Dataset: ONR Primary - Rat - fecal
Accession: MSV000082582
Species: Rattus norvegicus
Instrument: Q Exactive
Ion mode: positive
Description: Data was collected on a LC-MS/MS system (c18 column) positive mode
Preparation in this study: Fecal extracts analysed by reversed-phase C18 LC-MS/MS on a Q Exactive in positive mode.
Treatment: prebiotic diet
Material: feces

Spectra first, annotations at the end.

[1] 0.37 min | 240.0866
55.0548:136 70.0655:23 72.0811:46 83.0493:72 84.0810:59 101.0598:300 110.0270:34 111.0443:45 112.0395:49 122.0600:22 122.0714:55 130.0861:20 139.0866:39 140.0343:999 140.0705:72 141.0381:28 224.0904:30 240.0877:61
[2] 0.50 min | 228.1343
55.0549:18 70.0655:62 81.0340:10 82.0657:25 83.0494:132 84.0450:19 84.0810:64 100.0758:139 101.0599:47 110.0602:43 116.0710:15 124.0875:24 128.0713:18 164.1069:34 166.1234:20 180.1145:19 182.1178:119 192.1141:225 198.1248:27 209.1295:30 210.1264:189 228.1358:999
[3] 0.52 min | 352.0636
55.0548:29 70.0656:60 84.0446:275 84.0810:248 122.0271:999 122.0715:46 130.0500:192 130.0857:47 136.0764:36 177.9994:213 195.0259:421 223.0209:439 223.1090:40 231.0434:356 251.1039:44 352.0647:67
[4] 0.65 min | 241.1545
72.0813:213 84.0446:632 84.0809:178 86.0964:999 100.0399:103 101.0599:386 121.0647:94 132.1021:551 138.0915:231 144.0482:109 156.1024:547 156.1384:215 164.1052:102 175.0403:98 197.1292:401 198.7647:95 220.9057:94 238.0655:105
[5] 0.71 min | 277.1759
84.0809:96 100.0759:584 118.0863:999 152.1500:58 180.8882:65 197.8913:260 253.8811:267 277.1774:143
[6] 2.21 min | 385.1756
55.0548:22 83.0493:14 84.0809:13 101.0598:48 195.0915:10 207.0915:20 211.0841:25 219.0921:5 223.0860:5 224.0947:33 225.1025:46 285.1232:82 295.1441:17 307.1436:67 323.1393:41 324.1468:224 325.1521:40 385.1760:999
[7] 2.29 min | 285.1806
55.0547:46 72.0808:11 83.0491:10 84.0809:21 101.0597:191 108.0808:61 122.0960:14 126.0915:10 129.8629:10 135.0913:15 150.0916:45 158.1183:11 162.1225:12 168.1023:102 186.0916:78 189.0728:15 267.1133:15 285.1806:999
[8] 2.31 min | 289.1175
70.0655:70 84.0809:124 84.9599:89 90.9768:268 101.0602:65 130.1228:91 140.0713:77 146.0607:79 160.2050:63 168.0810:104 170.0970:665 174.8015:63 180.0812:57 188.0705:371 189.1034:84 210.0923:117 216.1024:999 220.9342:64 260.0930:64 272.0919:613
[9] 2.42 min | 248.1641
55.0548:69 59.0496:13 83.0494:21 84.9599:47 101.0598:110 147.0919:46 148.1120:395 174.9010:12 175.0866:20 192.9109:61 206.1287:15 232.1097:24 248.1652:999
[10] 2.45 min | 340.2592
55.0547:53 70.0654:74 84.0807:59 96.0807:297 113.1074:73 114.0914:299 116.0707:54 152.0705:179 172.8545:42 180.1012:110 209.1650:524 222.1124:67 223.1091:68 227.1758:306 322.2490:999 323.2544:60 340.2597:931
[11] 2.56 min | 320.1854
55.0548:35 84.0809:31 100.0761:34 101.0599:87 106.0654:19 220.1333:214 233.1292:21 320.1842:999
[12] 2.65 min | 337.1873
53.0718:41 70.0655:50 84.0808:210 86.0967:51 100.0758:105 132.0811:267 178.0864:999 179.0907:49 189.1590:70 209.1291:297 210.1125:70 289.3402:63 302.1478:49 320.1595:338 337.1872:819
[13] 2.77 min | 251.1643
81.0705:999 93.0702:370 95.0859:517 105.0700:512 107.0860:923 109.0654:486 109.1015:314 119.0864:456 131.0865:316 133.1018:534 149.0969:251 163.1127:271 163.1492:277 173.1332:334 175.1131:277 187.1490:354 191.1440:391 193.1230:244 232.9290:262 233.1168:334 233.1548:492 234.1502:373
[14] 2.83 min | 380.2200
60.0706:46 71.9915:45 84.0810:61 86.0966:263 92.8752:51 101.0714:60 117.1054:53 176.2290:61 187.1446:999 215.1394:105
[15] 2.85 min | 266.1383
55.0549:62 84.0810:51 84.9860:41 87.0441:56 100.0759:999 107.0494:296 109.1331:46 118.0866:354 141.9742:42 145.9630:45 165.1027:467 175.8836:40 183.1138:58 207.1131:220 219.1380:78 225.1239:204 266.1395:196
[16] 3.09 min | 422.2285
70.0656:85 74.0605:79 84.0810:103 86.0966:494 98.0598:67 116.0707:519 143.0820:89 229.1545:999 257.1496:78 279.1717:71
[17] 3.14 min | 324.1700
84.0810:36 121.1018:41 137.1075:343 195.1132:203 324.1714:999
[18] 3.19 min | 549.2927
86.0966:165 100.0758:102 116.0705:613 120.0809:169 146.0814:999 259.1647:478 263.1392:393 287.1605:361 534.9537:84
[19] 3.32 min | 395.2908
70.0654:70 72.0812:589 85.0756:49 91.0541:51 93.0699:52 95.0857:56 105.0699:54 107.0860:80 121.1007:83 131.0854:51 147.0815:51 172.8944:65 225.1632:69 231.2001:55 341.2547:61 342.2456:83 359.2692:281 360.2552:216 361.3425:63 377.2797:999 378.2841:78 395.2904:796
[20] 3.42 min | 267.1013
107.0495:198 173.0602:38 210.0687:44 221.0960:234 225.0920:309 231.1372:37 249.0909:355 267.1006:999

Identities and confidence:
1 (240.0866): Likely formula C11H13NO5 ([M+H]+, ion C11H14NO5+). Confidence 0.96.
Peaks: 240.0877 C11H14NO5+ (precursor); 140.0705 C7H10NO2+ (loss of C4H4O3); 140.0343 C6H6NO3+ (loss of C5H8O2); 112.0395 C5H6NO2+ (loss of C6H8O3); 111.0443 C6H7O2+ (loss of C5H7NO3); 101.0598 C5H9O2+ (loss of C6H5NO3); 84.0810 C5H10N+ (loss of C6H4O5); 83.0493 C5H7O+ (loss of C6H7NO4); 72.0811 C4H10N+ (loss of C7H4O5); 55.0548 C4H7+ (loss of C7H7NO5)
2 (228.1343): Ion formula C10H18N3O3+; adduct and structure open. Another ion of the same compound would help confirm this. Confidence 0.94.
Peaks: 228.1358 C10H18N3O3+ (precursor); 198.1248 C9H16N3O2+ (loss of CH2O); 192.1141 C10H14N3O+ (loss of 2 H2O); 128.0713 C6H10NO2+ (loss of C4H8N2O); 124.0875 C6H10N3+ (loss of C4H8O3); 116.0710 C5H10NO2+ (loss of C5H8N2O); 110.0602 C6H8NO+ (loss of C4H10N2O2); 101.0599 C5H9O2+ (loss of C5H9N3O); 100.0758 C5H10NO+ (loss of C5H8N2O2); 84.0810 C5H10N+ (loss of C5H8N2O3); 84.0450 C4H6NO+ (loss of C6H12N2O2); 83.0494 C5H7O+ (loss of C5H11N3O2); 82.0657 C5H8N+ (loss of C5H10N2O3); 81.0340 C5H5O+ (loss of C5H13N3O2); 70.0655 C4H8N+ (loss of C6H10N2O3); 55.0549 C4H7+ (loss of C6H11N3O3)
3 (352.0636): Ion formula C11H18N3O6S2+; adduct and structure open.
Peaks: 352.0647 C11H18N3O6S2+ (precursor); 231.0434 C8H11N2O4S+ (loss of C3H7NO2S); 223.0209 C6H11N2O3S2+ (loss of C5H7NO3); 195.0259 C5H11N2O2S2+ (loss of C6H7NO4); 177.9994 C5H8NO2S2+ (loss of C6H10N2O4); 130.0857 C6H12NO2+; 130.0500 C5H8NO3+; 122.0715 C6H8N3+; 122.0271 C3H8NO2S+; 84.0810 C5H10N+; 84.0446 C4H6NO+; 70.0656 C4H8N+
Chance of each structure: NC(CCC(=O)NC(CSSCC(N)C(=O)O)C(=O)O)C(=O)O as [M+H-H2O]+ 0.18; NC(CCC(=O)NC1CSSCC(C(=O)O)NC1=O)C(=O)O as [M+H]+ 0.08; not listed 0.74
4 (241.1545): Ion formula C12H21N2O3+; adduct and structure open.
Peaks: 197.1292 C10H17N2O2+ (loss of C2H4O); 156.1384 C9H18NO+ (loss of C3H3NO2); 156.1024 C8H14NO2+ (loss of C4H7NO); 138.0915 C8H12NO+ (loss of C4H9NO2); 132.1021 C6H14NO2+ (loss of C6H7NO); 121.0647 C8H9O+ (loss of C4H12N2O2); 101.0599 C5H9O2+ (loss of C7H12N2O); 100.0399 C4H6NO2+ (loss of C8H15NO); 86.0964 C5H12N+ (loss of C7H9NO3); 84.0809 C5H10N+ (loss of C7H11NO3); 84.0446 C4H6NO+ (loss of C8H15NO2); 72.0813 C4H10N+ (loss of C8H11NO3)
5 (277.1759): Likely formula C12H24N2O5 ([M+H]+, ion C12H25N2O5+). Class: Carboxylic acids and derivatives.
Peaks: 277.1774 C12H25N2O5+ (precursor); 118.0863 C5H12NO2+ (loss of C7H13NO3); 100.0759 C5H10NO+ (loss of C7H15NO4); 84.0809 C5H10N+ (loss of C7H15NO5)
6 (385.1756): Level 4: C21H24N2O5 | [M+H]+.
Peaks: 385.1760 C21H25N2O5+ (precursor); 324.1468 C19H20N2O3+•; 323.1393 C19H19N2O3+ (loss of C2H6O2); 307.1436 C19H19N2O2+ (loss of C2H6O3); 295.1441 C18H19N2O2+ (loss of C3H6O3); 285.1232 C16H17N2O3+ (loss of C5H8O2); 225.1025 C14H13N2O+ (loss of C7H12O4); 224.0947 C14H12N2O+•; 211.0841 C10H13NO4+•; 207.0915 C14H11N2+ (loss of C7H14O5); 195.0915 C13H11N2+ (loss of C8H14O5); 101.0598 C5H9O2+; 84.0809 C5H10N+; 83.0493 C5H7O+; 55.0548 C4H7+
7 (285.1806): Tentative composition C14H25N2O4+.
Peaks: 285.1806 C14H25N2O4+ (precursor); 186.0916 C12H12NO+ (loss of C2H13NO3); 168.1023 C9H14NO2+ (loss of C5H11NO2); 158.1183 C8H16NO2+ (loss of C6H9NO2); 150.0916 C9H12NO+ (loss of C5H13NO3); 135.0913 C8H11N2+ (loss of C6H14O4); 126.0915 C7H12NO+ (loss of C7H13NO3); 122.0960 C8H12N+ (loss of C6H13NO4); 108.0808 C7H10N+ (loss of C7H15NO4); 101.0597 C5H9O2+ (loss of C9H16N2O2); 84.0809 C5H10N+; 83.0491 C5H7O+; 72.0808 C4H10N+; 55.0547 C4H7+
Chance of each structure for C14H24N2O4 [M+H]+: O=C(O)CCCCN=CCCC=NCCCCC(=O)O (in silico) 0.13; not listed 0.87
8 (289.1175): Likely formula C15H16N2O4 ([M+H]+, ion C15H17N2O4+).
Peaks: 272.0919 C15H14NO4+ (loss of NH3); 260.0930 C14H14NO4+ (loss of CH3N); 216.1024 C13H14NO2+ (loss of C2H3NO2); 210.0923 C14H12NO+ (loss of CH5NO3); 189.1034 C11H13N2O+ (loss of C4H4O3); 188.0705 C11H10NO2+ (loss of C4H7NO2); 180.0812 C13H10N+ (loss of C2H7NO4); 170.0970 C12H12N+ (loss of C3H5NO4); 168.0810 C12H10N+ (loss of C3H7NO4); 146.0607 C9H8NO+ (loss of C6H9NO3); 140.0713 C7H10NO2+ (loss of C8H7NO2); 101.0602 C5H9O2+ (loss of C10H8N2O2); 84.0809 C5H10N+; 70.0655 C4H8N+
Chance of each structure for C15H16N2O4 [M+H]+: O=C(O)CCC1NC(C(=O)O)Cc2c1[nH]c1ccccc21 0.26; not listed 0.74
9 (248.1641): Ion formula C15H22NO2+; adduct and structure open.
Peaks: 248.1652 C15H22NO2+ (precursor); 148.1120 C10H14N+ (loss of C5H8O2); 101.0598 C5H9O2+ (loss of C10H13N); 83.0494 C5H7O+ (loss of C10H15NO); 55.0548 C4H7+ (loss of C11H15NO2)
10 (340.2592): Ion formula C18H34N3O3+; adduct and structure open.
Peaks: 340.2597 C18H34N3O3+ (precursor); 322.2490 C18H32N3O2+ (loss of H2O); 227.1758 C12H23N2O2+ (loss of C6H11NO); 209.1650 C12H21N2O+ (loss of C6H13NO2); 180.1012 C10H14NO2+ (loss of C8H20N2O); 152.0705 C8H10NO2+ (loss of C10H24N2O); 116.0707 C5H10NO2+; 114.0914 C6H12NO+; 113.1074 C6H13N2+; 96.0807 C6H10N+; 84.0807 C5H10N+; 70.0654 C4H8N+; 55.0547 C4H7+
11 (320.1854): Ion formula C18H26NO4+; adduct and structure open. Confidence 0.98.
Peaks: 320.1842 C18H26NO4+ (precursor); 220.1333 C13H18NO2+ (loss of C5H8O2); 106.0654 C7H8N+; 101.0599 C5H9O2+; 100.0761 C5H10NO+; 84.0809 C5H10N+; 55.0548 C4H7+
12 (337.1873): Tentative composition C16H25N4O4+.
Peaks: 337.1872 C16H25N4O4+ (precursor); 320.1595 C16H22N3O4+ (loss of NH3); 210.1125 C11H16NO3+ (loss of C5H9N3O); 209.1291 C11H17N2O2+ (loss of C5H8N2O2); 189.1590 C9H21N2O2+ (loss of C7H4N2O2); 178.0864 C10H12NO2+ (loss of C6H13N3O2); 132.0811 C9H10N+; 100.0758 C5H10NO+; 86.0967 C5H12N+; 84.0808 C5H10N+; 70.0655 C4H8N+
13 (251.1643): Ion formula C15H23O3+; adduct and structure open.
Peaks: 233.1548 C15H21O2+ (loss of H2O); 193.1230 C12H17O2+ (loss of C3H6O); 191.1440 C13H19O+ (loss of C2H4O2); 187.1490 C14H19+ (loss of CH2O2 + H2O); 173.1332 C13H17+ (loss of C2H6O3); 163.1492 C12H19+ (loss of C3H4O3); 163.1127 C11H15O+ (loss of C4H8O2); 149.0969 C10H13O+ (loss of C5H10O2); 133.1018 C10H13+ (loss of C5H10O3); 131.0865 C10H11+ (loss of C5H12O3); 119.0864 C9H11+ (loss of C6H12O3); 109.1015 C8H13+ (loss of C7H10O3); 109.0654 C7H9O+ (loss of C8H14O2); 107.0860 C8H11+ (loss of C7H12O3); 105.0700 C8H9+ (loss of C7H14O3); 95.0859 C7H11+ (loss of C8H12O3); 93.0702 C7H9+ (loss of C8H14O3); 81.0705 C6H9+ (loss of C9H14O3)
14 (380.2200): Likely formula C19H29N3O5 ([M+H]+, ion C19H30N3O5+).
Peaks: 215.1394 C10H19N2O3+ (loss of C9H11NO2); 187.1446 C9H19N2O2+ (loss of C10H11NO3); 101.0714 C4H9N2O+; 86.0966 C5H12N+; 84.0810 C5H10N+
Chance of each structure for C19H29N3O5 [M+H]+: Thr-Ile-Phe, CCC(C)C(NC(=O)C(N)C(C)O)C(=O)NC(Cc1ccccc1)C(=O)O 0.44; Thr-Leu-Phe, CC(C)CC(NC(=O)C(N)C(C)O)C(=O)NC(Cc1ccccc1)C(=O)O 0.07; not listed 0.49
15 (266.1383): Ion formula C14H20NO4+; adduct and structure open. Confidence 1.00.
Peaks: 266.1395 C14H20NO4+ (precursor); 118.0866 C5H12NO2+ (loss of C9H8O2); 107.0494 C7H7O+ (loss of C7H13NO3); 100.0759 C5H10NO+ (loss of C9H10O3); 87.0441 C4H7O2+ (loss of C10H13NO2); 84.0810 C5H10N+ (loss of C9H10O4); 55.0549 C4H7+
16 (422.2285): Likely formula C21H31N3O6 ([M+H]+, ion C21H32N3O6+). Class: Carboxylic acids and derivatives.
Peaks: 279.1717 C15H23N2O3+ (loss of C6H9NO3); 257.1496 C12H21N2O4+ (loss of C9H11NO2); 229.1545 C11H21N2O3+ (loss of C10H11NO3); 143.0820 C6H11N2O2+; 116.0707 C5H10NO2+; 98.0598 C5H8NO+; 86.0966 C5H12N+; 84.0810 C5H10N+; 74.0605 C3H8NO+; 70.0656 C4H8N+
17 (324.1700): Ion formula C19H22N3O2+; adduct and structure open. Confidence 0.99.
Peaks: 324.1714 C19H22N3O2+ (precursor); 195.1132 C10H15N2O2+ (loss of C9H7N); 137.1075 C8H13N2+ (loss of C11H9NO2); 121.1018 C9H13+; 84.0810 C5H10N+
18 (549.2927): Likely formula C27H40N4O8 ([M+H]+, ion C27H41N4O8+). Class: Carboxylic acids and derivatives. Confidence 0.96.
Peaks: 287.1605 C13H23N2O5+; 263.1392 C14H19N2O3+; 259.1647 C12H23N2O4+; 146.0814 C6H12NO3+; 120.0809 C8H10N+; 116.0705 C5H10NO2+; 100.0758 C5H10NO+; 86.0966 C5H12N+
19 (395.2908): Likely formula C22H38N2O4 ([M+H]+, ion C22H39N2O4+). Confidence 0.91.
Peaks: 395.2904 C22H39N2O4+ (precursor); 377.2797 C22H37N2O3+ (loss of H2O); 359.2692 C22H35N2O2+ (loss of 2 H2O); 147.0815 C10H11O+; 131.0854 C10H11+; 121.1007 C9H13+; 107.0860 C8H11+; 105.0699 C8H9+; 95.0857 C7H11+; 93.0699 C7H9+; 91.0541 C7H7+; 85.0756 C4H9N2+; 72.0812 C4H10N+; 70.0654 C4H8N+
20 (267.1013): Ion formula C17H15O3+; adduct and structure open.
Peaks: 267.1006 C17H15O3+ (precursor); 249.0909 C17H13O2+ (loss of H2O); 225.0920 C15H13O2+ (loss of C2H2O); 221.0960 C16H13O+ (loss of CH2O2); 210.0687 C14H10O2+•; 173.0602 C11H9O2+ (loss of C6H6O); 107.0495 C7H7O+ (loss of C10H8O2)
